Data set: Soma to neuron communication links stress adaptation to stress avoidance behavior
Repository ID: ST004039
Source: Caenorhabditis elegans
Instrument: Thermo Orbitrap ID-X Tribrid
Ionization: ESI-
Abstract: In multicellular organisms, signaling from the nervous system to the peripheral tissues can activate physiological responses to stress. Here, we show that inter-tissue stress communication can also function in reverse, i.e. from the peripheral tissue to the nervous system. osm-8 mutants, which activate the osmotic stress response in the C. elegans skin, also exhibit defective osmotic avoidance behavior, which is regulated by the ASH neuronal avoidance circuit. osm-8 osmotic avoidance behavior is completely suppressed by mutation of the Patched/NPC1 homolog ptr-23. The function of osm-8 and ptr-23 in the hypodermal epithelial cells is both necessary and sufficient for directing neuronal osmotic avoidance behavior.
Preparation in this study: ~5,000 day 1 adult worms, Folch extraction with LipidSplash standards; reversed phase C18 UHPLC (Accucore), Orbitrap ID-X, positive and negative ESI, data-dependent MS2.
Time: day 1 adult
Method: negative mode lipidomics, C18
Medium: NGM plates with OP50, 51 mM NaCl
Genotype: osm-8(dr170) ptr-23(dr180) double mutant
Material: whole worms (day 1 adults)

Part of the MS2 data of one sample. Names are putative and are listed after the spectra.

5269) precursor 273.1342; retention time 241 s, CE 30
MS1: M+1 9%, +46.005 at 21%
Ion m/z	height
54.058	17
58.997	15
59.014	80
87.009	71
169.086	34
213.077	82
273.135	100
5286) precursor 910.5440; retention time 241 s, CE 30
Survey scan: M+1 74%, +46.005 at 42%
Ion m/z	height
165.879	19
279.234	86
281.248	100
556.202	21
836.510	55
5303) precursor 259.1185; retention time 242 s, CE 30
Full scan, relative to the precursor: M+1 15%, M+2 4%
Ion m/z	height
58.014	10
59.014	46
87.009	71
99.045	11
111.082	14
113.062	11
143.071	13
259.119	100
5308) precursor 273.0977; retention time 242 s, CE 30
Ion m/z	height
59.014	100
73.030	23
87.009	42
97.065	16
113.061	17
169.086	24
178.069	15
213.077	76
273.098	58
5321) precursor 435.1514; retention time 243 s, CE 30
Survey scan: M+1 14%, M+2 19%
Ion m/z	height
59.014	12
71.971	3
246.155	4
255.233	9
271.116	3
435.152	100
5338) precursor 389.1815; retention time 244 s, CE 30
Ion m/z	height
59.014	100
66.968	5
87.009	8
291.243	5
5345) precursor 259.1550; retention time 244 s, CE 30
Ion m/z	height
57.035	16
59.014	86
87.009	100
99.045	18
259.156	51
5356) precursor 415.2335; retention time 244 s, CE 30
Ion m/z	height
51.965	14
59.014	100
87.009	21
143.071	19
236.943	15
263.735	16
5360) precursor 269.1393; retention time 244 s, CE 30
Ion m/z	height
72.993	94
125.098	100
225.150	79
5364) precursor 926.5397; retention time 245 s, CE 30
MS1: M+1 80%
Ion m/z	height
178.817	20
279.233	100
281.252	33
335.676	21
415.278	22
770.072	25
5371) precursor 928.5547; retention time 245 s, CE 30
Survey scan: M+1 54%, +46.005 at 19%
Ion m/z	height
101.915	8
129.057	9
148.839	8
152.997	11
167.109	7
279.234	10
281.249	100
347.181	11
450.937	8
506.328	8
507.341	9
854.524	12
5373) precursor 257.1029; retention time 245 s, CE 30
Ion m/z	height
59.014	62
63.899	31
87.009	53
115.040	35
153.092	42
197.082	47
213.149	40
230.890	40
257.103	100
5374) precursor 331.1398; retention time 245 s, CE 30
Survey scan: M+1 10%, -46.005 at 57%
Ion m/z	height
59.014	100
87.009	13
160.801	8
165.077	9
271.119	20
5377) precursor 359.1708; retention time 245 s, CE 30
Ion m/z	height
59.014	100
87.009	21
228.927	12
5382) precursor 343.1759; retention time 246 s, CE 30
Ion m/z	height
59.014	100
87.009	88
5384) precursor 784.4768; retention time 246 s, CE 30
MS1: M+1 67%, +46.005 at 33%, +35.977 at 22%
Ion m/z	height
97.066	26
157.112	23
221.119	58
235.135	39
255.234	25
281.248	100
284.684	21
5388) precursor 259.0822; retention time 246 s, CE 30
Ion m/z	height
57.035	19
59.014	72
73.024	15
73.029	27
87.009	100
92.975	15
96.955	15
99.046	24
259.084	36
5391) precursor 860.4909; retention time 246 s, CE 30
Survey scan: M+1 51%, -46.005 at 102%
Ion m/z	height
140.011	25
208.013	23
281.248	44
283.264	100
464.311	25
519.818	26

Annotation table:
5269 (273.1342): Composition C13H21O6-; not identified further.
Peaks: 59.014 C2H3O2-; 87.009 C3H3O3-; 169.086 C9H13O3-; 213.077 C10H13O5-; 273.135 precursor
5286 (910.5440): Unassigned.
5303 (259.1185): Composition C12H19O6-; not identified further.
Peaks: 59.014 C2H3O2-; 87.009 C3H3O3-; 99.045 C5H7O2-; 111.082 C7H11O-; 113.062 C6H9O2-; 143.071 C7H11O3-; 259.119 precursor
5308 (273.0977): Composition C12H17O7-; not identified further.
Peaks: 59.014 C2H3O2-; 73.030 C3H5O2-; 87.009 C3H3O3-; 97.065 C6H9O-; 113.061 C6H9O2-; 169.086 C9H13O3-; 213.077 C10H13O5-; 273.098 precursor
5321 (435.1514): No annotation.
5338 (389.1815): Composition C18H29O9-; not identified further.
Peaks: 59.014 C2H3O2-; 87.009 C3H3O3-
5345 (259.1550): Composition C13H23O5-; not identified further.
Peaks: 57.035 C3H5O-; 59.014 C2H3O2-; 87.009 C3H3O3-; 99.045 C5H7O2-; 259.156 precursor
5356 (415.2335): Composition C21H35O8-; not identified further.
Peaks: 59.014 C2H3O2-; 87.009 C3H3O3-; 143.071 C7H11O3-
5360 (269.1393): Composition C14H21O5-; not identified further.
Peaks: 72.993 C2HO3-; 125.098 C8H13O-; 225.150 C13H21O3-
5364 (926.5397): Unassigned.
5371 (928.5547): Not annotated.
5373 (257.1029): Composition C12H17O6-; not identified further.
Peaks: 59.014 C2H3O2-; 87.009 C3H3O3-; 115.040 C5H7O3-; 153.092 C9H13O2-; 197.082 C10H13O4-; 257.103 precursor
5374 (331.1398): Composition C15H23O8-; not identified further.
Peaks: 59.014 C2H3O2-; 87.009 C3H3O3-; 165.077 C6H13O5-; 271.119 C13H19O6-
5377 (359.1708): Composition C17H27O8-; not identified further.
Peaks: 59.014 C2H3O2-; 87.009 C3H3O3-
5382 (343.1759): Composition C17H27O7-; not identified further.
Peaks: 59.014 C2H3O2-; 87.009 C3H3O3-
5384 (784.4768): Unassigned.
5388 (259.0822): Composition C11H15O7-; not identified further.
Peaks: 57.035 C3H5O-; 59.014 C2H3O2-; 73.029 C3H5O2-; 87.009 C3H3O3-; 99.046 C5H7O2-; 259.084 precursor
5391 (860.4909): Unassigned.
